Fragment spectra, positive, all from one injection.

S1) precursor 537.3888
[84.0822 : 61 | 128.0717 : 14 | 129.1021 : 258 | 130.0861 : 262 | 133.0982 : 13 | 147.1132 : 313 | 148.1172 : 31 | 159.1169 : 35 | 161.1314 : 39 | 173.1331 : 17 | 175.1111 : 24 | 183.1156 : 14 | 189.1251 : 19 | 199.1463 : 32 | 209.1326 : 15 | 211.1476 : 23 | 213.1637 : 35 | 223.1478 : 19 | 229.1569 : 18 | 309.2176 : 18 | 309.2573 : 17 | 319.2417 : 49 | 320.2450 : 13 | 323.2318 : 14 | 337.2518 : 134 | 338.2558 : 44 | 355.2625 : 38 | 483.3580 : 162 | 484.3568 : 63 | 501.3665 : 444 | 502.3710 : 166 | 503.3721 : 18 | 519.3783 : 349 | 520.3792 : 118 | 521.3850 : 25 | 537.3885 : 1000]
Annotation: C30H53N2O6+; most likely C30H52N2O6 as [M+H]+. No structure assigned. Confidence 0.98. Elutes at 235 s.
Annotated peaks: 129.1021 C6H13N2O+ | 130.0861 C6H12NO2+ | 147.1132 C6H15N2O2+ | 159.1169 C12H15+ | 161.1314 C12H17+ | 175.1111 C12H15O+ | 211.1476 C16H19+ | 213.1637 C16H21+ | 223.1478 C17H19+ | 309.2176 C17H29N2O3+ | 483.3580 C30H47N2O3+ (3 H2O lost) | 501.3665 C30H49N2O4+ (2 H2O lost) | 519.3783 C30H51N2O5+ (H2O lost) | 537.3885 precursor

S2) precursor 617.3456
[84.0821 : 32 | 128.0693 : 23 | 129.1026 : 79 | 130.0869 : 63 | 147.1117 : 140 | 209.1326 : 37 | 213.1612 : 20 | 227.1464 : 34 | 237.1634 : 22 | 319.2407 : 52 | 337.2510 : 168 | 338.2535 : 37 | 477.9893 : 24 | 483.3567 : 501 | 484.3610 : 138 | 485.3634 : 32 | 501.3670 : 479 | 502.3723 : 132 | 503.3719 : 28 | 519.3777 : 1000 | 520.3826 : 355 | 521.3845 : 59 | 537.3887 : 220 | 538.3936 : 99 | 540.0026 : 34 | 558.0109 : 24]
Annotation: C30H53N2O9S+; most likely C30H52N2O9S as [M+H]+. No structure assigned. Confidence 0.99. Elutes at 250 s.
Annotated peaks: 129.1026 C6H13N2O+ | 130.0869 C6H12NO2+ | 147.1117 C6H15N2O2+ | 483.3567 C27H49NO6+• | 519.3777 C30H51N2O5+ (H2O4S lost) | 537.3887 C30H53N2O6+ (SO3 lost)
Candidates for C30H52N2O9S [M+H]+, with the chance of each: CC(CCC(=O)NC(CCCCN)C(=O)O)C1CCC2C3C(O)CC4CC(OS(=O)(=O)O)CCC4(C)C3CC(O)C12C (in silico) (0.11) | none of these (0.89)

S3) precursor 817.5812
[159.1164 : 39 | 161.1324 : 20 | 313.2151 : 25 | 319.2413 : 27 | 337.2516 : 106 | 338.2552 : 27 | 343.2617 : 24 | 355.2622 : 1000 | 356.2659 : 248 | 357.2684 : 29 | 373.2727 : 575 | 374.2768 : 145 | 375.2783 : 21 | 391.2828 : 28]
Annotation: Composition C48H81O10+; not identified further. Confidence 1.00. Elutes at 288 s.
Annotated peaks: 337.2516 C24H33O+ | 355.2622 C24H35O2+ | 373.2727 C24H37O3+
Candidates for C24H40O5 [2M+H]+, with the chance of each: cholic acid, CC(CCC(=O)O)C1CCC2C3C(O)CC4CC(O)CCC4(C)C3CC(O)C12C (0.30) | none of these (0.70)

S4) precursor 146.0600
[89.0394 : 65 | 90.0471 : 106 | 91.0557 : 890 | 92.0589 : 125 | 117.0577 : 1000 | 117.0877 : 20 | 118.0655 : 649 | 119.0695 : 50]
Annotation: Composition C9H8NO+; not identified further. Confidence 1.00. Elutes at 188 s.
Annotated peaks: 89.0394 C7H5+ (C2H3NO lost) | 90.0471 C7H6+• | 117.0577 C8H7N+• | 118.0655 C8H8N+ (CO lost)

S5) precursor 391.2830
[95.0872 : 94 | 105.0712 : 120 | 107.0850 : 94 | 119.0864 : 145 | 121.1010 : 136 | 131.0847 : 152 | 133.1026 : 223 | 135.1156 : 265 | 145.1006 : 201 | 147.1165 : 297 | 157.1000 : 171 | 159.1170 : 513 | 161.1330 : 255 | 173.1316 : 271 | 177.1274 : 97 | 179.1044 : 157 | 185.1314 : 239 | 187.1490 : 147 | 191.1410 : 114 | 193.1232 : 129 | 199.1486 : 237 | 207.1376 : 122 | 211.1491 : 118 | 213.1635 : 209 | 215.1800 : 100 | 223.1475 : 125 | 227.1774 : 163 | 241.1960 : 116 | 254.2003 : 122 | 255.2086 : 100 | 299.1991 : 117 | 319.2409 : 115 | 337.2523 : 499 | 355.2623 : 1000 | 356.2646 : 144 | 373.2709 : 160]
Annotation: C24H39O4+; most likely C24H38O4 as [M+H]+. No structure assigned. Confidence 0.80. Elutes at 286 s.
Annotated peaks: 107.0850 C8H11+ | 121.1010 C9H13+ | 131.0847 C10H11+ | 145.1006 C11H13+ | 147.1165 C11H15+ | 159.1170 C12H15+ | 161.1330 C12H17+ | 173.1316 C13H17+ | 177.1274 C12H17O+ | 185.1314 C14H17+ | 199.1486 C15H19+ (C9H20O4 lost) | 207.1376 C13H19O2+ (C11H20O2 lost) | 213.1635 C16H21+ (C8H18O4 lost) | 215.1800 C16H23+ (C8H16O4 lost) | 241.1960 C18H25+ (C6H14O4 lost) | 319.2409 C24H31+ (H8O4 lost) | 337.2523 C24H33O+ (3 H2O lost) | 355.2623 C24H35O2+ (2 H2O lost)
Candidates, with the chance of each: CC(CCC(=O)O)C1CCC2C3CC(=O)C4CC(O)CCC4(C)C3CCC12C as [M+H]+ (0.16) | 3beta,7beta-Dihydroxychol-5-en-24-oic Acid, CC(CCC(=O)O)C1CCC2C3C(O)C=C4CC(O)CCC4(C)C3CCC12C as [M+H]+ (0.06) | Muricholic acid, CC(CCC(=O)O)C1CCC2C3C(O)C(O)C4CC(O)CCC4(C)C3CCC12C as [M+H-H2O]+ (0.04) | 12alpha-hydroxy-3-oxo-5beta-cholan-24-oate, CC(CCC(=O)O)C1CCC2C3CCC4CC(=O)CCC4(C)C3CC(O)C12C as [M+H]+ (0.04) | none of these (0.70)

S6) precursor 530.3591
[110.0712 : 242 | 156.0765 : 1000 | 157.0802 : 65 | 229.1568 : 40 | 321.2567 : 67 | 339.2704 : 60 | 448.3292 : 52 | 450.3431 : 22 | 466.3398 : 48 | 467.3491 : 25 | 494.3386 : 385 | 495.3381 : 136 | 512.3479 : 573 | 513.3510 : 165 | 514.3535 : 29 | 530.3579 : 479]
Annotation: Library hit: His-DCA; C30H47N3O5; [M+H]+; CC(CCC(=O)NC(Cc1c[nH]cn1)C(=O)O)C1CCC2C3CCC4CC(O)CCC4(C)C3CC(O)C12C. The isomer His-CDCA (CC(CCC(=O)NC(Cc1c[nH]cn1)C(=O)O)C1CCC2C3C(O)CC4CC(O)CCC4(C)C3CCC12C) fits about as well. Elutes at 284 s.
Annotated peaks: 110.0712 C5H8N3+ | 156.0765 C6H10N3O2+ | 321.2567 C24H33+ | 494.3386 C30H44N3O3+ (2 H2O lost) | 512.3479 C30H46N3O4+ (H2O lost) | 530.3579 precursor

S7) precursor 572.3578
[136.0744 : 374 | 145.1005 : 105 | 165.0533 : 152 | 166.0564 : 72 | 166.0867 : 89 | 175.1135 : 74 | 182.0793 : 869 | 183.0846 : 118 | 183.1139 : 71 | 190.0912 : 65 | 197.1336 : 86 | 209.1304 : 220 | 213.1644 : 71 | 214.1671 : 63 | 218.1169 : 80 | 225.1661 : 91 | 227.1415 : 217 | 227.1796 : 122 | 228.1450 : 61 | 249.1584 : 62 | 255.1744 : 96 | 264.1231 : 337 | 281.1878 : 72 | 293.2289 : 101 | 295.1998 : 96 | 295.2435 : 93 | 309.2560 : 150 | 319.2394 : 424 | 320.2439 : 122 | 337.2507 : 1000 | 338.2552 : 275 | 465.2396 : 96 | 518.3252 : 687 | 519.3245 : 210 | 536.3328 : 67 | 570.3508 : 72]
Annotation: [M+H]+ of C33H49NO7: Tyr-CA, CC(CCC(=O)NC(Cc1ccc(O)cc1)C(=O)O)C1CCC2C3C(O)CC4CC(O)CCC4(C)C3CC(O)C12C, or an isomer much like it. Class: Steroids and steroid derivatives. Confidence 0.94. Elutes at 302 s.
Annotated peaks: 145.1005 C11H13+ | 166.0867 C9H12NO2+ | 213.1644 C16H21+ | 218.1169 C13H16NO2+ | 227.1796 C17H23+ | 255.1744 C18H23O+ | 264.1231 C14H18NO4+ | 309.2560 C23H33+ | 337.2507 C24H33O+ | 518.3252 C33H44NO4+ (3 H2O lost)
Candidates for C33H49NO7 [M+H]+, with the chance of each: Tyr-CA, CC(CCC(=O)NC(Cc1ccc(O)cc1)C(=O)O)C1CCC2C3C(O)CC4CC(O)CCC4(C)C3CC(O)C12C (0.41) | CC(CCC(=O)NC(Cc1ccc(O)cc1)C(=O)O)C1C(O)CC2C3C(O)CC4CC(O)CCC4(C)C3CCC21C (in silico) (0.03) | none of these (0.56)

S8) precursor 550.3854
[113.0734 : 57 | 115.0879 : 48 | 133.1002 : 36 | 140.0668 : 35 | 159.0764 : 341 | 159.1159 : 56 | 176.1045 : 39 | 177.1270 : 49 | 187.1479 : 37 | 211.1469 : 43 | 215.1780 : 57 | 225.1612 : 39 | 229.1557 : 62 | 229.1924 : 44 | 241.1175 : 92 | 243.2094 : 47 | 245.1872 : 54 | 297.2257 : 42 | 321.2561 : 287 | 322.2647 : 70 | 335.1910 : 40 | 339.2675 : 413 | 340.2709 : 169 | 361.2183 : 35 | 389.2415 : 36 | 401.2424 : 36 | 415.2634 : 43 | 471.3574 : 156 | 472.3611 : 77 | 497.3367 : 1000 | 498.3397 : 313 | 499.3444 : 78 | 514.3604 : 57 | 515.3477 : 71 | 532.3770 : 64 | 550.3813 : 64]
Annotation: Neutral formula C30H51N3O6 ([M+H]+); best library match Citrulline-DCA, SMILES C(=O)(O)C(CCCNC(N)=O)NC(=O)CCC(C)C1CCC2C3CCC4CC(O)CCC4(C)C3CC(O)C12C. The spectrum does not separate it from Citrulline-UDCA (CC(CCC(=O)NC(CCCNC(N)=O)C(=O)O)C1CCC2C3C(O)CC4CC(O)CCC4(C)C3CCC12C). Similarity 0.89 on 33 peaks. Elutes at 307 s.
Annotated peaks: 133.1002 C10H13+ | 159.0764 C6H11N2O3+ | 211.1469 C16H19+ | 215.1780 C16H23+ | 241.1175 C11H17N2O4+ | 243.2094 C18H27+ | 339.2675 C24H35O+ | 389.2415 C22H33N2O4+ (C8H19NO2 lost) | 471.3574 C29H47N2O3+ (CH5NO3 lost) | 497.3367 C30H45N2O4+ (2 H2O + NH3 lost) | 515.3477 C30H47N2O5+ (H2O + NH3 lost) | 550.3813 precursor

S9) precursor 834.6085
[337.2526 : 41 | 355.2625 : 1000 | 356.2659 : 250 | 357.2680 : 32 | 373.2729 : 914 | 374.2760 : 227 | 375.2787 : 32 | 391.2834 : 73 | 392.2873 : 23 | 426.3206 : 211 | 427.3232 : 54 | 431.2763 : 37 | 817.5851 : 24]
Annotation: Composition C48H84NO10+; not identified further. Confidence 0.97. Elutes at 313 s.
Annotated peaks: 337.2526 C24H33O+ | 355.2625 C24H35O2+ | 373.2729 C24H37O3+ | 391.2834 C24H39O4+ | 426.3206 C24H44NO5+

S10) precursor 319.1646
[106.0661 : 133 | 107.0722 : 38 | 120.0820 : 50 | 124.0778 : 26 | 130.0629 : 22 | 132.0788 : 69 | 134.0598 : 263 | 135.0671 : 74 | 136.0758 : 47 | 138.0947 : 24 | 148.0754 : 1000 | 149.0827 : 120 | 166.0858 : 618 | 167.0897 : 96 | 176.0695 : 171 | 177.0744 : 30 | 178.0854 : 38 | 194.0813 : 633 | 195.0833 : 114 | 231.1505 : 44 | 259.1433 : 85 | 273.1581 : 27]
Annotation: C17H23N2O4+; most likely C17H22N2O4 as [M+H]+. No structure assigned. Confidence 0.88. Elutes at 227 s.
Annotated peaks: 134.0598 C8H8NO+ (C9H15NO3 lost) | 136.0758 C8H10NO+ (C9H13NO3 lost) | 148.0754 C9H10NO+ (C8H13NO3 lost) | 149.0827 C9H11NO+• | 166.0858 C9H12NO2+ (C8H11NO2 lost) | 176.0695 C10H10NO2+ (C7H13NO2 lost) | 194.0813 C10H12NO3+ (C7H11NO lost) | 259.1433 C15H19N2O2+ (C2H4O2 lost)

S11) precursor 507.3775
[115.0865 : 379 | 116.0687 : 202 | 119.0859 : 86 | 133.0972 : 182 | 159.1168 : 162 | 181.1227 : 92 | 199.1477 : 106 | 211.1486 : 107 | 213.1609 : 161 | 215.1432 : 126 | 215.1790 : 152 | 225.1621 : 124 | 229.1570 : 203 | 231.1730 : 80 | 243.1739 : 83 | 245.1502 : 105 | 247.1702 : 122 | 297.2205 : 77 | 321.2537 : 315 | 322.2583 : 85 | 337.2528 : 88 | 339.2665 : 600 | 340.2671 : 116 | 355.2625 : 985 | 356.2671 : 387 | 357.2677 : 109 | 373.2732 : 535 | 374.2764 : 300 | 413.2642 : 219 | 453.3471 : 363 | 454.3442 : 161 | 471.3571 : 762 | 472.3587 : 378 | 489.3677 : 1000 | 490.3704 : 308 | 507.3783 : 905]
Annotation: C29H51N2O5+; most likely C29H50N2O5 as [M+H]+. No structure assigned. Confidence 0.89. Elutes at 283 s.
Annotated peaks: 115.0865 C5H11N2O+ | 119.0859 C9H11+ | 133.0972 C5H13N2O2+ | 159.1168 C12H15+ | 181.1227 C11H17O2+ | 199.1477 C15H19+ | 211.1486 C16H19+ | 215.1432 C15H19O+ | 215.1790 C16H23+ | 231.1730 C16H23O+ | 243.1739 C17H23O+ | 245.1502 C11H21N2O4+ | 247.1702 C16H23O2+ | 321.2537 C19H33N2O2+ (C10H18O3 lost) | 373.2732 C24H37O3+ (C5H14N2O2 lost) | 453.3471 C29H45N2O2+ (3 H2O lost) | 471.3571 C29H47N2O3+ (2 H2O lost) | 489.3677 C29H49N2O4+ (H2O lost) | 507.3783 precursor

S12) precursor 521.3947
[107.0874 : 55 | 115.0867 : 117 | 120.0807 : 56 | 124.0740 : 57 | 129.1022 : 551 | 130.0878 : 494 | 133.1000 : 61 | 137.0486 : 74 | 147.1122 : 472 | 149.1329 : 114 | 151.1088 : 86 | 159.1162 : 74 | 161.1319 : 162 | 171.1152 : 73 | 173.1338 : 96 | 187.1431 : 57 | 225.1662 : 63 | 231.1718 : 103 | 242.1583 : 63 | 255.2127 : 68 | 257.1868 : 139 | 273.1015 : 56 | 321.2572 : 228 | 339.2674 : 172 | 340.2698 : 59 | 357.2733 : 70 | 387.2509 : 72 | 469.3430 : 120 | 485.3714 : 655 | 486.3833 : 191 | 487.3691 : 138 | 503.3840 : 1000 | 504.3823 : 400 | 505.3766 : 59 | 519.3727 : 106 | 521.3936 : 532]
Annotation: [M+H]+ of C30H52N2O5. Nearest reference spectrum Lys-DCA, C(CC(C)C1CCC2C3CCC4CC(O)CCC4(C)C3CC(O)C12C)C(=O)NC(CCCCN)C(=O)O; the fit is partial, so an isomer is as likely. The isomer Lys-CDCA (CC(CCC(=O)NC(CCCCN)C(=O)O)C1CCC2C3C(O)CC4CC(O)CCC4(C)C3CCC12C) fits about as well. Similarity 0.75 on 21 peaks. Elutes at 261 s.
Annotated peaks: 129.1022 C6H13N2O+ | 133.1000 C10H13+ | 147.1122 C6H15N2O2+ | 149.1329 C11H17+ | 159.1162 C12H15+ | 161.1319 C12H17+ | 485.3714 C30H49N2O3+ (2 H2O lost) | 486.3833 C30H50N2O3+• | 503.3840 C30H51N2O4+ (H2O lost) | 521.3936 precursor

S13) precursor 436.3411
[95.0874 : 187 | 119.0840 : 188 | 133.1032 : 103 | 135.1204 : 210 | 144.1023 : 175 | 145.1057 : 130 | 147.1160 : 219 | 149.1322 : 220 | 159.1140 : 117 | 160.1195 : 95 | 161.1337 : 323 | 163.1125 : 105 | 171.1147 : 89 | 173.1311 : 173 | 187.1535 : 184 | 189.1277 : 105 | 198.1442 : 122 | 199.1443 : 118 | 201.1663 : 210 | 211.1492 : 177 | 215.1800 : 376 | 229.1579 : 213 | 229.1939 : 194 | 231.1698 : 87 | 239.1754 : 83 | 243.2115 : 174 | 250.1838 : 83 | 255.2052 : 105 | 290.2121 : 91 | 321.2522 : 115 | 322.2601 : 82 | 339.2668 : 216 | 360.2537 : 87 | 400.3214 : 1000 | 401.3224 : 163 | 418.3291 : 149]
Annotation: C26H46NO4+; most likely C26H45NO4 as [M+H]+. No structure assigned. Confidence 0.93. Elutes at 321 s.
Annotated peaks: 144.1023 C7H14NO2+ | 147.1160 C11H15+ | 149.1322 C11H17+ | 163.1125 C11H15O+ | 189.1277 C13H17O+ | 215.1800 C16H23+ | 229.1579 C16H21O+ | 229.1939 C17H25+ | 243.2115 C18H27+ (C8H19NO4 lost) | 290.2121 C18H28NO2+ (C8H18O2 lost) | 339.2668 C24H35O+ (C2H11NO3 lost) | 400.3214 C26H42NO2+ (2 H2O lost) | 418.3291 C26H44NO3+ (H2O lost)
Candidates for C26H45NO4 [M+H]+, with the chance of each: CC(CCC(=O)OCCN)C1CCC2C3CCC4CC(O)CCC4(C)C3CC(O)C12C (in silico) (0.21) | none of these (0.79)

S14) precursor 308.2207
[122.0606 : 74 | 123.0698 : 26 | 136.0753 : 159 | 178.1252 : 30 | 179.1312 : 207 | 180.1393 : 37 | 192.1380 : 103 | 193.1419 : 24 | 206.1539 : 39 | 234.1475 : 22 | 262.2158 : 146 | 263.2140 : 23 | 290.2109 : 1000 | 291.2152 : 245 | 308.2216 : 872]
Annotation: C18H30NO3+; most likely C18H29NO3 as [M+H]+. No structure assigned. Confidence 0.98. Elutes at 253 s.
Annotated peaks: 122.0606 C7H8NO+ (C11H22O2 lost) | 136.0753 C8H10NO+ (C10H20O2 lost) | 179.1312 C11H17NO+• | 192.1380 C12H18NO+ (C6H12O2 lost) | 262.2158 C17H28NO+ (CH2O2 lost) | 290.2109 C18H28NO2+ (H2O lost) | 308.2216 precursor

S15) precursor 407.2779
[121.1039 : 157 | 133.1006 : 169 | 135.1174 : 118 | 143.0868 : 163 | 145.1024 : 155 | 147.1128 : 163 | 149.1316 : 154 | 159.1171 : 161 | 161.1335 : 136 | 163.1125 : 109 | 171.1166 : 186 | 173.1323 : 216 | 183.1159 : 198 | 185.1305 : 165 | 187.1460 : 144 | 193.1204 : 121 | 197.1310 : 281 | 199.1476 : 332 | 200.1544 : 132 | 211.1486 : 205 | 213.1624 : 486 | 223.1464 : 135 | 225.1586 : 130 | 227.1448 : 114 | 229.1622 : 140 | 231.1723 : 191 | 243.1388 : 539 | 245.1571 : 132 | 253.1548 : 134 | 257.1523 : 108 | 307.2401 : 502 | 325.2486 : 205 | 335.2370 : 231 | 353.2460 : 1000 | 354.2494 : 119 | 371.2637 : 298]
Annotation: Tentative: 3-alpha-7-beta-12-keto (C24H38O5, [M+H]+), CC(CCC(=O)O)C1CCC2C3C(O)CC4CC(O)CCC4(C)C3CC(=O)C12C, or a close isomer. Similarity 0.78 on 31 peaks. Elutes at 295 s.
Annotated peaks: 133.1006 C10H13+ | 135.1174 C10H15+ | 149.1316 C11H17+ | 159.1171 C12H15+ | 171.1166 C13H15+ | 173.1323 C13H17+ | 183.1159 C14H15+ | 199.1476 C15H19+ | 211.1486 C16H19+ (C8H20O5 lost) | 213.1624 C16H21+ (C8H18O5 lost) | 307.2401 C23H31+ (CH8O5 lost) | 335.2370 C24H31O+ (H8O4 lost) | 353.2460 C24H33O2+ (3 H2O lost)

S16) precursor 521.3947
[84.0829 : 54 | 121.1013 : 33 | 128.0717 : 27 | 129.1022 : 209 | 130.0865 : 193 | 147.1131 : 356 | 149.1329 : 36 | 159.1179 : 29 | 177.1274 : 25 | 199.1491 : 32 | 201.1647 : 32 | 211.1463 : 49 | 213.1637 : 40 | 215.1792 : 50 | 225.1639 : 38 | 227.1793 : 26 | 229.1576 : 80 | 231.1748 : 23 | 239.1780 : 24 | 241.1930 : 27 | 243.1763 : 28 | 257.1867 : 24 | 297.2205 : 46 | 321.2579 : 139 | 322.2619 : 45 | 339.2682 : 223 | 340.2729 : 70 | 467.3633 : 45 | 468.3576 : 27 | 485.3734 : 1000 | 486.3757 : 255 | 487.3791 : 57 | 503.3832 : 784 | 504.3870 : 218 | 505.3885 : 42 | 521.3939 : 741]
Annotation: Neutral formula C30H52N2O5 ([M+H]+); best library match Lys-DCA, SMILES C1(O)CC2C(CCC3CC(O)CCC32C)C2CCC(C(C)CCC(=O)NC(CCCCN)C(=O)O)C12C. The isomer Lys-CDCA (CC(CCC(=O)NC(CCCCN)C(=O)O)C1CCC2C3C(O)CC4CC(O)CCC4(C)C3CCC12C) fits about as well. Elutes at 286 s.
Annotated peaks: 121.1013 C9H13+ | 129.1022 C6H13N2O+ | 130.0865 C6H12NO2+ | 147.1131 C6H15N2O2+ | 149.1329 C11H17+ | 177.1274 C12H17O+ | 213.1637 C16H21+ | 215.1792 C16H23+ | 225.1639 C17H21+ | 227.1793 C17H23+ | 229.1576 C16H21O+ | 231.1748 C16H23O+ | 239.1780 C18H23+ | 467.3633 C30H47N2O2+ (3 H2O lost) | 485.3734 C30H49N2O3+ (2 H2O lost) | 503.3832 C30H51N2O4+ (H2O lost) | 521.3939 precursor

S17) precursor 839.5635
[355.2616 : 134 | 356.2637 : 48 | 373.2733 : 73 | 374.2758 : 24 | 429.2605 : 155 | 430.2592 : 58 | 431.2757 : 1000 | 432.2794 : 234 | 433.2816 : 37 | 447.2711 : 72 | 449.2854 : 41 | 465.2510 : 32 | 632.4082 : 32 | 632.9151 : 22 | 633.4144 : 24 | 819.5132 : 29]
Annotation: Composition C48H80NaO10+; not identified further. Confidence 1.00. Elutes at 293 s.
Annotated peaks: 373.2733 C24H37O3+ | 429.2605 C24H38NaO5+ | 431.2757 C24H40NaO5+ | 447.2711 C24H40NaO6+

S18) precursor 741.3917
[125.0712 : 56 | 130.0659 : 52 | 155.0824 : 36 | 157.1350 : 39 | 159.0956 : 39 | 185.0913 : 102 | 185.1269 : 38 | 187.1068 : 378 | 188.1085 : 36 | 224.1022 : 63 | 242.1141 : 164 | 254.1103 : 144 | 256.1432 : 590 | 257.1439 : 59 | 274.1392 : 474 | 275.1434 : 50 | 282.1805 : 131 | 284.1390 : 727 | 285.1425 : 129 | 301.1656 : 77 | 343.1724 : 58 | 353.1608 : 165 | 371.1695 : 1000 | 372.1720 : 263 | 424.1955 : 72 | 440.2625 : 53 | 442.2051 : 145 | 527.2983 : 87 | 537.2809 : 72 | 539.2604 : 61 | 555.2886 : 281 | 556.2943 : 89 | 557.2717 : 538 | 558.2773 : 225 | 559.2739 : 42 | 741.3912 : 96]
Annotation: C36H53N8O9+; most likely C36H52N8O9 as [M+H]+. No structure assigned. Class: Polypeptides. Confidence 0.96. Elutes at 217 s.
Annotated peaks: 125.0712 C6H9N2O+ | 130.0659 C9H8N+ | 185.0913 C8H13N2O3+ | 187.1068 C8H15N2O3+ | 224.1022 C10H14N3O3+ | 256.1432 C15H18N3O+ | 274.1392 C11H20N3O5+ | 282.1805 C14H24N3O3+ | 284.1390 C16H18N3O2+ | 555.2886 C23H39N8O8+ (C13H14O lost) | 741.3912 precursor
Candidates for C36H52N8O9 [M+H]+, with the chance of each: CCC(C)C(NC(=O)C(C)N)C(=O)N1CCCC1C(=O)NC(Cc1c[nH]c2ccccc12)C(=O)NC(CO)C(=O)N1CCCC1C(=O)NC(C)C(=O)O (in silico) (0.12) | none of these (0.88)

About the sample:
Organism or sample type: Mus musculus
Acquired on: impact
Material: caecum tissue
Extract: methanol-water (1:1)
Method: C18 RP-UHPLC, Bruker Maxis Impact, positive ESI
Health: healthy
Title: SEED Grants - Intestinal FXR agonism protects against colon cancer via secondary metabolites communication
Tags: SEED Grants, Mouse, GNPS, Metabolomics
